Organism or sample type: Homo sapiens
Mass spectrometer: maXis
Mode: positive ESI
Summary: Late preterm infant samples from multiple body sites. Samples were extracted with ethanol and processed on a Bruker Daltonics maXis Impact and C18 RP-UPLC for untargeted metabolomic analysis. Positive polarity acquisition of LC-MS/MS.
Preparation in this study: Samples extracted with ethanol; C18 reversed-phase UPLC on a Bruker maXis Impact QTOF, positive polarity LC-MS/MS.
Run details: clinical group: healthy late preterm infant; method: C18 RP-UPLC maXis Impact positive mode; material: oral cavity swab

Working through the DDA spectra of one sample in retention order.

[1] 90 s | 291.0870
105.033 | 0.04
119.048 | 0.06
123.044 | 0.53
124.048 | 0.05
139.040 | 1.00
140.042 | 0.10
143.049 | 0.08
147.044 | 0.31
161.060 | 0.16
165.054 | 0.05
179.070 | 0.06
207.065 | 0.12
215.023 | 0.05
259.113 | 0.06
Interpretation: epicatechin, C15H14O6, [M+H]+, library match (level 2). SMILES Oc1cc(O)c2c(c1)OC(c1ccc(O)c(O)c1)C(O)C2 Alternative with the same formula: 3`,4,4`,5,7-Pentahydroxyflavan (Oc1cc(O)c2c(c1)OC(c1ccc(O)c(O)c1)CC2O).
Peak assignments: 119.048 C8H7O+; 123.044 C7H7O2+; 139.040 C7H7O3+; 143.049 C10H7O+; 147.044 C9H7O2+; 161.060 C10H9O2+; 165.054 C9H9O3+; 179.070 C10H11O3+; 207.065 C11H11O4+ loss of C4H4O2

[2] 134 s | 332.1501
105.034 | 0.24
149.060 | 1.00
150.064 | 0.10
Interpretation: Diethylene glycol dibenzoate, O=C(OCCOCCOC(=O)c1ccccc1)c1ccccc1; C18H18O5, [M+NH4]+. No standard was run. Class: Benzene and substituted derivatives.
Peak assignments: 105.034 C7H5O+ benzoyl; 149.060 C9H9O2+
Structure candidates for C18H18O5 [M+NH4]+, most likely first: 0.97 Diethylene glycol dibenzoate, O=C(OCCOCCOC(=O)c1ccccc1)c1ccccc1; 0.03 none of these

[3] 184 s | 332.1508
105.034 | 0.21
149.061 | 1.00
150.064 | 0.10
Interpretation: Diethylene glycol dibenzoate, O=C(OCCOCCOC(=O)c1ccccc1)c1ccccc1; C18H18O5, [M+NH4]+. No standard was run. Class: Benzene and substituted derivatives.
Peak assignments: 105.034 C7H5O+ benzoyl; 149.061 C9H9O2+
Structure candidates for C18H18O5 [M+NH4]+, most likely first: 0.97 Diethylene glycol dibenzoate, O=C(OCCOCCOC(=O)c1ccccc1)c1ccccc1; 0.03 none of these

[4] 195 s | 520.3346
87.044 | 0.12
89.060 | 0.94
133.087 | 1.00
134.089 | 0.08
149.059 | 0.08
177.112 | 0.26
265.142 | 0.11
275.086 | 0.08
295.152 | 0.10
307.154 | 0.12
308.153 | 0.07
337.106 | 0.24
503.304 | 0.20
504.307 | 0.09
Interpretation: Level 3: C22H46O12 | [M+NH4]+ | undecaethylene glycol or isomer | C(COCCOCCOCCO)OCCOCCOCCOCCOCCOCCOCCO.
Peak assignments: 87.044 C4H7O2+; 89.060 C4H9O2+; 133.087 C6H13O3+; 177.112 C8H17O4+; 503.304 C22H47O12+ loss of NH3

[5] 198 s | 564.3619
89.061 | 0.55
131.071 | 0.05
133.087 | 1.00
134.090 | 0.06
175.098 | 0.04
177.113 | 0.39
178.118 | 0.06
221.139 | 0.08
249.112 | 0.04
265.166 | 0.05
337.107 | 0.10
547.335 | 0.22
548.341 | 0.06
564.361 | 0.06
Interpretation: [M+NH4]+ of C24H50O13. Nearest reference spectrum dodecaethylene glycol, OCCOCCOCCOCCOCCOCCOCCOCCOCCOCCOCCOCCO; the fit is partial, so an isomer is as likely.
Peak assignments: 89.061 C4H9O2+; 131.071 C6H11O3+; 133.087 C6H13O3+; 175.098 C8H15O4+; 177.113 C8H17O4+; 221.139 C10H21O5+; 265.166 C12H25O6+; 547.335 C24H51O13+ loss of NH3; 564.361 C24H54NO13+ (precursor)

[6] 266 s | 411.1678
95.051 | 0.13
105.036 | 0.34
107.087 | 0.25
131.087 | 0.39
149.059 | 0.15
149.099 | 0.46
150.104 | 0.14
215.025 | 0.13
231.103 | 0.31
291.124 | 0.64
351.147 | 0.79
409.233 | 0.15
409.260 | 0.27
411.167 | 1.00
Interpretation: Ion C18H28NaO9+, likely [M+Na]+ of C18H28O9; structure open.
Peak assignments: 95.051 C6H7O+; 105.036 C7H5O+; 107.087 C8H11+; 131.087 C10H11+; 411.167 C18H28NaO9+ (precursor)

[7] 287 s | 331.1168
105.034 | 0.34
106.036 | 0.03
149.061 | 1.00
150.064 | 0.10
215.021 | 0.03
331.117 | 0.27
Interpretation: Ion C18H19O6+, likely [M+H]+ of C18H18O6; structure open.
Peak assignments: 105.034 C7H5O+; 149.061 C9H9O2+; 331.117 C18H19O6+ (precursor)
Structure candidates for C18H18O6 [M+H]+, most likely first: 0.11 O=C(OCCOOCCOC(=O)c1ccccc1)c1ccccc1 (in silico); 0.04 O=C(OCCOCCOC(=O)c1ccccc1O)c1ccccc1 (in silico); 0.85 none of these

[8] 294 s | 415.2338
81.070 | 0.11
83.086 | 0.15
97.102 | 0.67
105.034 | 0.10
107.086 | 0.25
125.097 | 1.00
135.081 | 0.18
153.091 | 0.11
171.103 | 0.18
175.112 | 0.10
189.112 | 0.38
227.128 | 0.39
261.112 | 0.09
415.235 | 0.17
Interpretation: Ion formula C21H35O8+; adduct and structure open.
Peak assignments: 81.070 C6H9+; 83.086 C6H11+; 97.102 C7H13+; 105.034 C7H5O+; 107.086 C8H11+; 125.097 C8H13O+; 135.081 C9H11O+; 153.091 C9H13O2+; 171.103 C9H15O3+; 175.112 C12H15O+; 189.112 C9H17O4+; 227.128 C12H19O4+; 415.235 C21H35O8+ (precursor)

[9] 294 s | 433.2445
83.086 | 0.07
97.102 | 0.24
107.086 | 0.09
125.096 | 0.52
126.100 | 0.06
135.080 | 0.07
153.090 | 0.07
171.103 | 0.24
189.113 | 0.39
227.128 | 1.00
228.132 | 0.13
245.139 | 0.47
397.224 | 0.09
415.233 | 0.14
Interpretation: Best ion formula, uncertain: C21H37O9+.
Peak assignments: 83.086 C6H11+; 97.102 C7H13+; 107.086 C8H11+; 125.096 C8H13O+; 135.080 C9H11O+; 153.090 C9H13O2+; 171.103 C9H15O3+; 189.113 C9H17O4+; 227.128 C12H19O4+; 245.139 C12H21O5+; 397.224 C21H33O7+ loss of 2 H2O; 415.233 C21H35O8+ loss of H2O

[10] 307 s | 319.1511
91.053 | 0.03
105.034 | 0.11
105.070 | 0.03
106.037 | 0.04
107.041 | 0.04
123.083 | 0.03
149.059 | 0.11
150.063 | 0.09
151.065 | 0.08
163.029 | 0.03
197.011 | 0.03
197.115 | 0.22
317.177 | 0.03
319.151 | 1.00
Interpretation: Ion C16H24NaO5+, likely [M+Na]+ of C16H24O5; structure open.
Peak assignments: 105.034 C7H5O+; 105.070 C8H9+; 123.083 C8H11O+; 197.115 C9H18NaO3+; 319.151 C16H24NaO5+ (precursor)
Structure candidates for C16H24O5 [M+Na]+, most likely first: 0.13 2-[2-(2-propoxyethoxy)ethoxy]ethyl benzoate, CCCOCCOCCOCCOC(=O)c1ccccc1 (in silico); 0.08 2-[2-(2-hydroxypropoxy)propoxy]propyl benzoate, CC(O)COC(C)COC(C)COC(=O)c1ccccc1; 0.06 CC(CO)OCC(C)OCC(C)OC(=O)c1ccccc1; 0.05 2-[2-(2-propan-2-yloxyethoxy)ethoxy]ethyl benzoate, CC(C)OCCOCCOCCOC(=O)c1ccccc1; 0.68 none of these

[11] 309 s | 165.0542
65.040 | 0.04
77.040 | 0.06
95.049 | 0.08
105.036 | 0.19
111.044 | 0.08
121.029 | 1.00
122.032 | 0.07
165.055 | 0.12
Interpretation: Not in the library, but it fragments like 4-Allylpyrocatechol (C=CCc1ccc(O)c(O)c1) offset by +13.9793 = +O -H2. Likely C9H8O3, observed as [M+H]+. The formula is firmer than the structure.
Peak assignments: 65.040 C5H5+; 95.049 C6H7O+ loss of C3H2O2; 121.029 C7H5O2+ loss of C2H4O; 165.055 C9H9O3+ (precursor)

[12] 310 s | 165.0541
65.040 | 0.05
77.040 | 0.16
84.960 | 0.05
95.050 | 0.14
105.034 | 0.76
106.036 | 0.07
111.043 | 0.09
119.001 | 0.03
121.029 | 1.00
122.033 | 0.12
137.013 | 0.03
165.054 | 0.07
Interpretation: Ion formula C9H9O3+; adduct and structure open.
Peak assignments: 65.040 C5H5+; 77.040 C6H5+ loss of C3H4O3; 95.050 C6H7O+ loss of C3H2O2; 105.034 C7H5O+ loss of C2H4O2; 111.043 C6H7O2+ loss of C3H2O; 121.029 C7H5O2+ loss of C2H4O; 165.054 C9H9O3+ (precursor)

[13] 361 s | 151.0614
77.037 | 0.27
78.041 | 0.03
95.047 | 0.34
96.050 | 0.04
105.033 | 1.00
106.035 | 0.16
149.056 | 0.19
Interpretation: Ion C6H7N4O+, likely [M+H]+ of C6H6N4O; structure open.

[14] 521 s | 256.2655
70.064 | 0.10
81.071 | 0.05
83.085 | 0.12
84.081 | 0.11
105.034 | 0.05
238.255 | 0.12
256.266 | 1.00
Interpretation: Ion C16H34NO+, likely [M+H]+ of C16H33NO; structure open.
Peak assignments: 70.064 C4H8N+; 81.071 C6H9+; 83.085 C6H11+; 84.081 C5H10N+; 238.255 C16H32N+ loss of H2O; 256.266 C16H34NO+ (precursor)

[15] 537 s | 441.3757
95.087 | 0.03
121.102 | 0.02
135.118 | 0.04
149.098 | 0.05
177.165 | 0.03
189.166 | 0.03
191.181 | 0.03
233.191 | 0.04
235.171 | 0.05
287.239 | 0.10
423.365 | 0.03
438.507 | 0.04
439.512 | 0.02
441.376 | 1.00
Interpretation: Level 3: C30H48O2 | [M+H]+ | 11-oxo-alpha-amyrin or isomer | CC1CCC2(C)CCC3(C)C(=CC(=O)C4C5(C)CCC(O)C(C)(C)C5CCC43C)C2C1C.
Peak assignments: 95.087 C7H11+; 121.102 C9H13+; 135.118 C10H15+; 149.098 C10H13O+; 177.165 C13H21+; 189.166 C14H21+; 191.181 C14H23+; 233.191 C16H25O+; 235.171 C15H23O2+; 287.239 C20H31O+; 423.365 C30H47O+ loss of H2O; 441.376 C30H49O2+ (precursor)

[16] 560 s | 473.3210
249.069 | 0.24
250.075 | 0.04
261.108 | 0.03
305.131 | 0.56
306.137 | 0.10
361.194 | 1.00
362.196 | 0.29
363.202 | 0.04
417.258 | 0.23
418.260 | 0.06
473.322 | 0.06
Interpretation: Ion C29H46O3P+, likely [M+H]+ of C29H45O3P; structure open.
Peak assignments: 305.131 C17H22O3P+; 361.194 C21H30O3P+; 417.258 C25H38O3P+ loss of C4H8; 473.322 C29H46O3P+ (precursor)
Structure candidates for C29H45O3P [M+H]+, most likely first: 0.25 CC(C)(C)c1ccc(OP(C)(=O)Oc2ccc(C(C)(C)C)cc2C(C)(C)C)c(C(C)(C)C)c1; 0.14 bis(2,4-ditert-butylphenyl) methyl phosphite, COP(Oc1ccc(C(C)(C)C)cc1C(C)(C)C)Oc1ccc(C(C)(C)C)cc1C(C)(C)C; 0.11 Cc1cc(C(C)(C)C)c(OP(O)Oc2ccc(C(C)(C)C)cc2C(C)(C)C)c(C(C)(C)C)c1; 0.50 none of these

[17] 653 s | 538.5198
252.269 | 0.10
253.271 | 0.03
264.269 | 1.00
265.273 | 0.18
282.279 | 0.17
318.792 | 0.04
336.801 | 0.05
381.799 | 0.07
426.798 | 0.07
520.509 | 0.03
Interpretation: Lipid: Cer 18:1;O2/16:0 (C34H67NO3, [M+H]+).
Peak assignments: 252.269 C17H34N+; 264.269 C18H34N+; 282.279 C18H36NO+
